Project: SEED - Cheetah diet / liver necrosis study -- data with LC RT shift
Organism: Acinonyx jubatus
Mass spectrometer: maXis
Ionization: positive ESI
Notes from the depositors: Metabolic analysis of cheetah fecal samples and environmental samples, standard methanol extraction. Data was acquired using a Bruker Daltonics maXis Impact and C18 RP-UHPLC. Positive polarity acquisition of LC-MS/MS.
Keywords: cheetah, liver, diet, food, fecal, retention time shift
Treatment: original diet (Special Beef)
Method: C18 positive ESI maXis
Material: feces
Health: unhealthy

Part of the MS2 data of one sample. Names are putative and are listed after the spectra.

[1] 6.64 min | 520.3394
(104.107 34) (C5H14NO+)
(120.081 5) (C8H10N+)
(125.002 5)
(166.087 15) (C9H12NO2+)
(184.073 100) (C5H15NO4P+)
(185.077 5)
(258.109 4)
(321.254 6)
(339.270 4)
(449.261 4)
(473.295 5)
(504.347 7)
(517.340 5)
(520.339 22) (C26H51NO7P+ precursor)
[2] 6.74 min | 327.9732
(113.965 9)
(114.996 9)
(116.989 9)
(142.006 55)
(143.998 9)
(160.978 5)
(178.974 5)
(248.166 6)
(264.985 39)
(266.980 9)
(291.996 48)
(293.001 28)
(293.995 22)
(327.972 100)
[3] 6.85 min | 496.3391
(86.097 7) (C5H12N+)
(95.086 6)
(104.110 21)
(121.102 12)
(161.138 6)
(184.073 100) (C5H15NO4P+)
(215.178 7)
(249.187 11)
(313.278 5)
(397.312 16)
(398.315 6)
(478.332 5) (C24H49NO6P+ loss of H2O)
(496.342 13) (C24H51NO7P+ precursor)
[4] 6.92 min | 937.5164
(109.029 49) (C6H5O2+)
(127.038 9)
(139.041 7)
(169.050 100) (C8H9O4+)
(170.054 9)
(203.180 2)
(211.059 8)
(271.080 6)
(331.104 17) (C14H19O9+)
(332.105 3)
(421.348 6) (C30H45O+)
(439.359 7) (C30H47O2+)
(440.362 2)
(457.368 8) (C30H49O3+)
[5] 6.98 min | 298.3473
(81.072 1)
(156.174 2)
(158.191 18) (C10H24N+)
(159.178 1)
(184.204 1)
(186.221 16) (C12H28N+)
(187.228 2)
(298.347 100) (C20H44N+ precursor)
[6] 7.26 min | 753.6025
(135.118 9) (C10H15+)
(149.134 9)
(163.148 13) (C12H19+)
(177.164 8) (C13H21+)
(195.138 12) (C12H19O2+)
(209.154 7) (C13H21O2+)
(235.169 6)
(249.186 10) (C16H25O2+)
(263.202 8) (C17H27O2+)
(323.273 9) (C24H35+)
(341.283 18)
(342.288 7)
(359.294 100) (C24H39O2+)
(360.300 26)
[7] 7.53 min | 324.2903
(81.071 60)
(83.086 20) (C6H11+)
(91.055 35) (C7H7+)
(95.086 65) (C7H11+)
(96.087 23)
(109.102 56) (C8H13+)
(133.100 30)
(147.113 35)
(186.222 100) (C12H28N+)
(306.275 49)
[8] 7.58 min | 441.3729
(95.086 88) (C7H11+)
(121.102 77) (C9H13+)
(133.102 70) (C10H13+)
(135.118 80) (C10H15+)
(147.117 57) (C11H15+)
(149.133 70) (C11H17+)
(161.133 69) (C12H17+)
(163.149 99) (C12H19+)
(175.148 70)
(189.164 60) (C14H21+)
(201.164 54) (C15H21+)
(203.180 100) (C15H23+)
(215.179 69) (C16H23+)
(229.195 85) (C17H25+)
[9] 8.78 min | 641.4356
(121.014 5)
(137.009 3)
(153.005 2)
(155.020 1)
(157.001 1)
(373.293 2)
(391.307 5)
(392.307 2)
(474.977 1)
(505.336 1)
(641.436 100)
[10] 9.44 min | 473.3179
(162.907 9)
(184.889 6)
(249.069 25) (C13H14O3P+)
(251.044 8)
(252.053 5)
(284.813 5)
(305.132 46) (C17H22O3P+)
(306.130 6)
(307.112 7)
(361.192 100) (C21H30O3P+)
(362.196 24)
(363.180 7)
(417.254 10)
[11] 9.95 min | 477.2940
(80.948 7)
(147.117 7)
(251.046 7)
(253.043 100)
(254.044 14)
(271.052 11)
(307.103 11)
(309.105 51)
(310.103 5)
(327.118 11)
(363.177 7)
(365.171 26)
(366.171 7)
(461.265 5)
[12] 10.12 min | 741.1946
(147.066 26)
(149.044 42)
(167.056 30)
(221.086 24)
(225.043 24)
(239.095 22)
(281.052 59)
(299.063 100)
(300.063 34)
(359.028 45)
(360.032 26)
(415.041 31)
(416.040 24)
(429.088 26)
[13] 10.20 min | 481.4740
(198.175 5)
(225.232 15)
(226.217 100) (C14H28NO+)
(227.218 17)
(243.242 10)
(254.248 5) (C16H32NO+)
(281.297 12) (C18H37N2+)
(282.279 79) (C18H36NO+)
(283.287 16)
(299.307 13) (C18H39N2O+)
(300.312 6)
(310.315 4)
[14] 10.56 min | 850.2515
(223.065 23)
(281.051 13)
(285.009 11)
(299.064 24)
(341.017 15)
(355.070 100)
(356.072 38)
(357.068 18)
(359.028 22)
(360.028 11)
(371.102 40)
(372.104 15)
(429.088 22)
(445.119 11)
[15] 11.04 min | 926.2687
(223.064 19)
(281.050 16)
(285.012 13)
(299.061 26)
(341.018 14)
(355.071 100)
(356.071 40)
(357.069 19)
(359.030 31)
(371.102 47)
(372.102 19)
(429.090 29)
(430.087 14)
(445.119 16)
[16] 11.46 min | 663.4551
(383.143 7) (C22H24O4P+)
(439.204 33) (C26H32O4P+)
(440.208 9)
(495.266 100) (C30H40O4P+)
(496.270 38)
(497.275 7)
(551.329 56) (C34H48O4P+)
(552.332 20)
(553.337 4)
(607.391 30) (C38H56O4P+ loss of C4H8)
(608.398 13) (C38H57O4P+•)
(609.398 3)
(663.451 9) (C42H64O4P+ precursor)
[17] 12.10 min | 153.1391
(96.082 5)
(111.091 9) (C6H11N2+ loss of C3H6)
(123.097 5)
(125.108 13) (C7H13N2+ loss of C2H4)
(153.139 100) (C9H17N2+ precursor)
[18] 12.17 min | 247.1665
(83.061 4) (C4H7N2+)
(107.059 7)
(124.087 100) (C6H10N3+)
(125.091 8)
(148.087 29) (C8H10N3+ loss of C4H9N3)
(149.092 6)
(165.112 11)
(189.117 4)
(206.136 2)
[19] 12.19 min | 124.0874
(83.061 29) (C4H7N2+ loss of C2H3N)
(94.064 7)
(95.061 3) (C5H7N2+ loss of CH3N)
(107.059 6)
(109.076 3)
(122.093 5)
(124.088 100) (C6H10N3+ precursor)
[20] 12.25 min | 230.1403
(107.061 32) (C6H7N2+)
(108.063 5)
(116.952 7)
(117.955 6)
(118.967 15)
(124.087 76) (C6H10N3+)
(125.090 8)
(128.962 7)
(148.088 38) (C8H10N3+ loss of C4H6N2)
(149.083 34) (C7H9N4+ loss of C5H7N)
(150.957 8)
(172.088 11) (C10H10N3+ loss of C2H6N2)
(189.114 11) (C10H13N4+ loss of C2H3N)
(230.140 100) (C12H16N5+ precursor)

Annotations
1 (520.3394): lysophosphatidylcholine; LPC 18:2; C26H50NO7P; [M+H]+. Double-bond position and branching are not determined.
2 (327.9732): Not annotated.
3 (496.3391): [M]+ of C24H51NO7P. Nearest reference: LPC 16:0; the fit is partial. Class: lysophosphatidylcholine.
4 (937.5164): Ion formula C49H77O17+; adduct and structure open. Likely class: Prenol lipids.
5 (298.3473): Ion formula C20H44N+; adduct and structure open. Likely class: Organonitrogen compounds.
6 (753.6025): Ion formula C48H81O6+; adduct and structure open. Likely class: Steroids and steroid derivatives.
7 (324.2903): Ion formula C20H38NO2+; adduct and structure open.
8 (441.3729): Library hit: Soyaspongenol C; C30H48O2; [M+H]+; CC1(C)C=CC2(C)CCC3(C)C(=CCC4C5(C)CCC(O)C(C)(CO)C5CCC43C)C2C1. Belongs to Lipids and lipid-like molecules > Prenol lipids.
9 (641.4356): No annotation.
10 (473.3179): Ion C29H46O3P+, likely [M+H]+ of C29H45O3P; structure open.
Possible structures for C29H45O3P [M+H]+ (probability): CC(C)(C)c1ccc(OP(C)(=O)Oc2ccc(C(C)(C)C)cc2C(C)(C)C)c(C(C)(C)C)c1: 0.25; bis(2,4-ditert-butylphenyl) methyl phosphite, COP(Oc1ccc(C(C)(C)C)cc1C(C)(C)C)Oc1ccc(C(C)(C)C)cc1C(C)(C)C: 0.14; Cc1cc(C(C)(C)C)c(OP(O)Oc2ccc(C(C)(C)C)cc2C(C)(C)C)c(C(C)(C)C)c1: 0.11; other: 0.50
11 (477.2940): Not annotated.
12 (741.1946): Not annotated.
13 (481.4740): Ion C30H61N2O2+, likely [M+H]+ of C30H60N2O2; structure open.
Possible structures for C30H60N2O2 [M+H]+ (probability): CCCCCCCCCCCCCCCC(=O)NCCNC(=O)CCCCCCCCCCC (in silico): 0.18; other: 0.82
14 (850.2515): Unassigned.
15 (926.2687): No annotation.
16 (663.4551): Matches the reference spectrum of Tris(2,4-di-tert-butylphenyl)phosphate. Formula C42H63O4P, ion [M+H]+, structure c1c(C(C)(C)C)ccc(OP(=O)(Oc2ccc(C(C)(C)C)cc2C(C)(C)C)Oc2ccc(C(C)(C)C)cc2C(C)(C)C)c1C(C)(C)C.
17 (153.1391): Ion formula C9H17N2+; adduct and structure open. Likely class: Azepanes.
18 (247.1665): Ion formula C12H19N6+; adduct and structure open. Another ion of the same compound would help confirm this.
19 (124.0874): Ion formula C6H10N3+; adduct and structure open. Likely class: Diazines. Possibly formed in the source.
20 (230.1403): Ion formula C12H16N5+; adduct and structure open. Likely class: Diazines.
